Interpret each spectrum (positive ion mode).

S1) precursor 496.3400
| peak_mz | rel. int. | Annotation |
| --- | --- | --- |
| 86.0971 | 7 | C5H12N+ |
| 104.1067 | 33 | C5H14NO+ |
| 125.0001 | 5 | C2H6O4P+ |
| 184.0736 | 75 | C5H15NO4P+ |
| 185.0765 | 7 |  |
| 251.0669 | 4 | C9H16O6P+ |
| 265.0847 | 4 |  |
| 266.0888 | 2 |  |
| 267.0974 | 4 |  |
| 313.2737 | 3 |  |
| 478.3329 | 5 |  |
| 479.3393 | 3 |  |
| 496.3399 | 100 | precursor |
Call: LPC 16:0, C24H50NO7P, [M+H]+; lysophosphatidylcholine by its class-specific fragments. Retention 7.2 min.

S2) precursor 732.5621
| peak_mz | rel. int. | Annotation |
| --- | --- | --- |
| 81.0353 | 6 |  |
| 91.0564 | 6 |  |
| 245.2293 | 5 |  |
| 250.2631 | 5 |  |
| 262.2525 | 35 | C18H32N+ |
| 263.2308 | 8 |  |
| 272.2572 | 6 | C16H34NO2+ |
| 280.2340 | 5 |  |
| 280.2677 | 18 |  |
| 281.2665 | 12 |  |
| 298.2743 | 18 | C18H36NO2+ |
| 453.1085 | 5 |  |
| 488.2704 | 4 |  |
| 534.4857 | 8 | C34H64NO3+ |
| 535.4887 | 5 | C38H63O+ |
| 552.5018 | 38 |  |
| 553.5028 | 15 |  |
| 570.5114 | 100 | C34H68NO5+ |
| 571.5099 | 54 | C38H67O3+ |
| 572.4313 | 4 |  |
| 572.5227 | 8 | C34H70NO5+ |
| 603.5354 | 5 | C39H71O4+ |
Call: Ion C40H78NO10+, likely [M+H]+ of C40H77NO10; structure open. Class: Sphingolipids. Estimated probability 0.95. Retention 11.0 min.

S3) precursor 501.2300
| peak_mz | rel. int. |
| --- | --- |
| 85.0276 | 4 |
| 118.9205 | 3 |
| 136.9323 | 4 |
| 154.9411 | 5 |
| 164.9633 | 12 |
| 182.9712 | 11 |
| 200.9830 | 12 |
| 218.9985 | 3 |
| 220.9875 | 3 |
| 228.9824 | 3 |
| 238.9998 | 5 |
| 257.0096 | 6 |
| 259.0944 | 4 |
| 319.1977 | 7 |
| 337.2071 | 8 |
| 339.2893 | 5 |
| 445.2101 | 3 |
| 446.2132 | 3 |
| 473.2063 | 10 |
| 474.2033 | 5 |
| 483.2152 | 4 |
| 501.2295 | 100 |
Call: Unassigned. Retention 7.9 min.

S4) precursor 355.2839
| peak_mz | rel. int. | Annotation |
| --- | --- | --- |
| 81.0697 | 20 | C6H9+ |
| 95.0853 | 20 | C7H11+ |
| 97.1005 | 10 | C7H13+ |
| 109.1011 | 10 | C8H13+ |
| 113.0954 | 6 | C7H13O+ |
| 121.0998 | 18 |  |
| 123.1174 | 10 | C9H15+ |
| 133.1010 | 12 | C10H13+ |
| 147.1176 | 6 | C11H15+ |
| 149.1314 | 7 | C11H17+ |
| 161.1333 | 12 | C12H17+ |
| 163.1481 | 9 | C12H19+ |
| 165.1643 | 9 | C12H21+ |
| 175.1480 | 7 | C13H19+ |
| 179.1812 | 6 |  |
| 245.2271 | 57 | C18H29+ |
| 246.2294 | 12 |  |
| 263.2371 | 100 | C18H31O+ (C3H8O3 lost) |
| 264.2397 | 14 |  |
| 337.2750 | 67 | C21H37O3+ (H2O lost) |
| 338.2769 | 6 |  |
| 355.2872 | 14 | precursor |
Call: MG 18:2, C21H38O4, [M+H]+ (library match). Retention 8.6 min.

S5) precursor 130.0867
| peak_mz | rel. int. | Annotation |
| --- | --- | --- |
| 84.0809 | 61 | C5H10N+ (CH2O2 lost) |
| 86.0961 | 6 | C5H12N+ (CO2 lost) |
| 88.0056 | 6 |  |
| 97.0097 | 5 |  |
| 99.0040 | 3 |  |
| 106.0174 | 4 |  |
| 108.8596 | 3 |  |
| 127.0509 | 5 |  |
| 130.0863 | 100 | precursor |
Call: Ion C6H12NO2+, likely [M+H]+ of C6H11NO2; structure open. Estimated probability 0.97. Retention 10.9 min.
Ranked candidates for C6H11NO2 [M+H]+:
- cycloleucine, NC1(C(=O)O)CCCC1 0.38
- not listed 0.62

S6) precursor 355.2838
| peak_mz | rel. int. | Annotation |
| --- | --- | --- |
| 81.0691 | 44 | C6H9+ |
| 93.0696 | 21 | C7H9+ |
| 95.0855 | 13 | C7H11+ |
| 109.1015 | 14 | C8H13+ |
| 111.0807 | 12 | C7H11O+ |
| 123.1173 | 31 | C9H15+ |
| 135.1155 | 12 |  |
| 137.1330 | 13 | C10H17+ |
| 141.1242 | 13 |  |
| 149.1324 | 13 | C11H17+ |
| 151.1111 | 12 | C10H15O+ |
| 163.1478 | 29 | C12H19+ |
| 165.1628 | 20 | C12H21+ |
| 175.1471 | 16 | C13H19+ |
| 176.1526 | 11 |  |
| 245.2266 | 61 | C18H29+ |
| 247.2324 | 11 |  |
| 263.2380 | 100 | C18H31O+ (C3H8O3 lost) |
| 263.3253 | 10 |  |
| 264.2404 | 37 |  |
| 337.2740 | 44 | C21H37O3+ (H2O lost) |
| 353.1936 | 11 |  |
Call: Level 3: C21H38O4 | [M+H]+ | MG 18:2 or isomer. Belongs to monoacylglycerol. Retention 7.4 min.

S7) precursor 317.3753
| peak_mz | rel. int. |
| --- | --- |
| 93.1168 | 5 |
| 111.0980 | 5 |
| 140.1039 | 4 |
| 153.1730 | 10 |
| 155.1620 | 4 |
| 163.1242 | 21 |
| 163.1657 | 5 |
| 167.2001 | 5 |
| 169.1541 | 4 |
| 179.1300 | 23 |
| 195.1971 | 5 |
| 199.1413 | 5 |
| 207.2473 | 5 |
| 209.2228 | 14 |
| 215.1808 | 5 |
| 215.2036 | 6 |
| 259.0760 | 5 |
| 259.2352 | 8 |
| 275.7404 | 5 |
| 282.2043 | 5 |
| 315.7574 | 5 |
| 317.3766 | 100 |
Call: No annotation. Retention 7.4 min.

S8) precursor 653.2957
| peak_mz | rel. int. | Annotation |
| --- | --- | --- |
| 235.1175 | 7 | C10H19O6+ |
| 241.0663 | 6 |  |
| 295.1032 | 5 | C12H15N4O5+ |
| 388.1718 | 5 |  |
| 403.1909 | 5 |  |
| 447.2133 | 11 | C23H31N2O7+ |
| 459.1792 | 5 |  |
| 459.2174 | 11 |  |
| 475.2045 | 9 |  |
| 478.2398 | 7 |  |
| 515.2198 | 5 |  |
| 537.2433 | 6 |  |
| 547.2359 | 26 | C33H31N4O4+ |
| 548.2297 | 14 | C34H32N2O5+• |
| 551.2468 | 6 | C29H35N4O7+ |
| 575.2264 | 7 | C34H31N4O5+ (C3H10O2 lost) |
| 607.2526 | 100 | C35H35N4O6+ (C2H6O lost) |
| 608.2549 | 49 |  |
| 609.2645 | 7 |  |
| 611.2607 | 5 |  |
| 651.2820 | 20 |  |
| 653.2926 | 21 | precursor |
Call: Ion C37H41N4O7+, likely [M+H]+ of C37H40N4O7; structure open. Estimated probability 0.91. Retention 9.1 min.

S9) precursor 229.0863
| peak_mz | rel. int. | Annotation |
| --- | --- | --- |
| 128.0617 | 1 | C10H8+• |
| 131.0496 | 2 | C9H7O+ (C5H6O2 lost) |
| 147.0444 | 1 | C9H7O2+ (C5H6O lost) |
| 153.0671 | 1 |  |
| 155.0850 | 1 | C12H11+ (C2H2O3 lost) |
| 159.0449 | 2 |  |
| 169.0638 | 1 | C12H9O+ (C2H4O2 lost) |
| 171.0413 | 1 |  |
| 173.0586 | 1 | C11H9O2+ (C3H4O lost) |
| 175.0388 | 6 | C10H7O3+ (C4H6 lost) |
| 176.0431 | 1 |  |
| 185.0589 | 2 | C12H9O2+ (C2H4O lost) |
| 186.0663 | 1 |  |
| 187.0376 | 2 |  |
| 187.0750 | 1 | C12H11O2+ (C2H2O lost) |
| 199.0404 | 1 |  |
| 201.0565 | 1 |  |
| 211.0740 | 2 |  |
| 213.0543 | 10 | C13H9O3+ (CH4 lost) |
| 214.0614 | 4 | C13H10O3+• |
| 215.0630 | 1 |  |
| 229.0862 | 100 | precursor |
Call: Composition C14H13O3+; not identified further. Estimated probability 1.00. Retention 12.3 min.

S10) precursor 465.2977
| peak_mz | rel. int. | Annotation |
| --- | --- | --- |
| 183.0419 | 13 | C5H12O5P+ |
| 201.0538 | 4 |  |
| 339.2903 | 100 | C21H39O3+ |
| 340.2935 | 23 |  |
Call: Ion C23H46O7P+, likely [M+H]+ of C23H45O7P; structure open. Estimated probability 0.99. Retention 8.8 min.
Ranked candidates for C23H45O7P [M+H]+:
- CCCCCCCCC=CCCCCCCCC(=O)OCC(O)COP(=O)(O)OCC 0.48
- CCCCCCCCC=CCCCCCCCC(=O)OCC(O)COP(=O)(OC)OC 0.19
- not listed 0.33

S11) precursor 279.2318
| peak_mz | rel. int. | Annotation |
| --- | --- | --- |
| 81.0697 | 41 | C6H9+ |
| 82.0735 | 6 |  |
| 95.0858 | 38 | C7H11+ |
| 97.1033 | 4 |  |
| 109.1006 | 22 | C8H13+ |
| 123.1174 | 25 | C9H15+ |
| 135.1184 | 5 |  |
| 137.1001 | 3 |  |
| 137.1324 | 11 | C10H17+ |
| 173.1311 | 6 |  |
| 179.1436 | 5 | C12H19O+ |
| 181.1204 | 4 |  |
| 187.1438 | 4 |  |
| 195.1474 | 11 |  |
| 205.1589 | 9 | C14H21O+ (C4H10O lost) |
| 209.1532 | 8 | C13H21O2+ (C5H10 lost) |
| 237.1879 | 5 |  |
| 243.2119 | 9 |  |
| 261.1498 | 4 |  |
| 261.2203 | 7 | C18H29O+ (H2O lost) |
| 263.2362 | 4 |  |
| 279.2325 | 100 | precursor |
Call: Composition C18H31O2+; not identified further. Class: Fatty Acyls. Estimated probability 1.00. Retention 8.9 min.

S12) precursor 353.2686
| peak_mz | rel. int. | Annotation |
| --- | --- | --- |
| 81.0694 | 15 | C6H9+ |
| 83.0844 | 7 | C6H11+ |
| 95.0840 | 26 |  |
| 107.0859 | 8 | C8H11+ |
| 109.0999 | 18 |  |
| 121.1000 | 15 |  |
| 123.1173 | 14 | C9H15+ |
| 131.0847 | 10 | C10H11+ |
| 135.1157 | 20 | C10H15+ |
| 137.1310 | 8 |  |
| 147.1188 | 9 |  |
| 149.1334 | 14 |  |
| 159.1170 | 13 | C12H15+ |
| 163.1487 | 10 | C12H19+ |
| 173.1321 | 10 | C13H17+ |
| 177.1600 | 8 |  |
| 243.2092 | 16 |  |
| 261.2216 | 100 | C18H29O+ (C3H8O3 lost) |
| 262.2279 | 15 |  |
| 279.2382 | 8 |  |
| 335.2585 | 21 | C21H35O3+ (H2O lost) |
| 353.2706 | 49 | precursor |
Call: Ion C21H37O4+, likely [M+H]+ of C21H36O4; structure open. Class: Fatty Acyls. Estimated probability 0.99. Retention 8.0 min.

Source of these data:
Organism or sample type: Citrus sinensis
Instrument: maXis 4G
Preparation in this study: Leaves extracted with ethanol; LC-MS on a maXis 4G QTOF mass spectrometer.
Material: leaf
Extract: ethanol
Method: maXis 4G LC-MS
Project: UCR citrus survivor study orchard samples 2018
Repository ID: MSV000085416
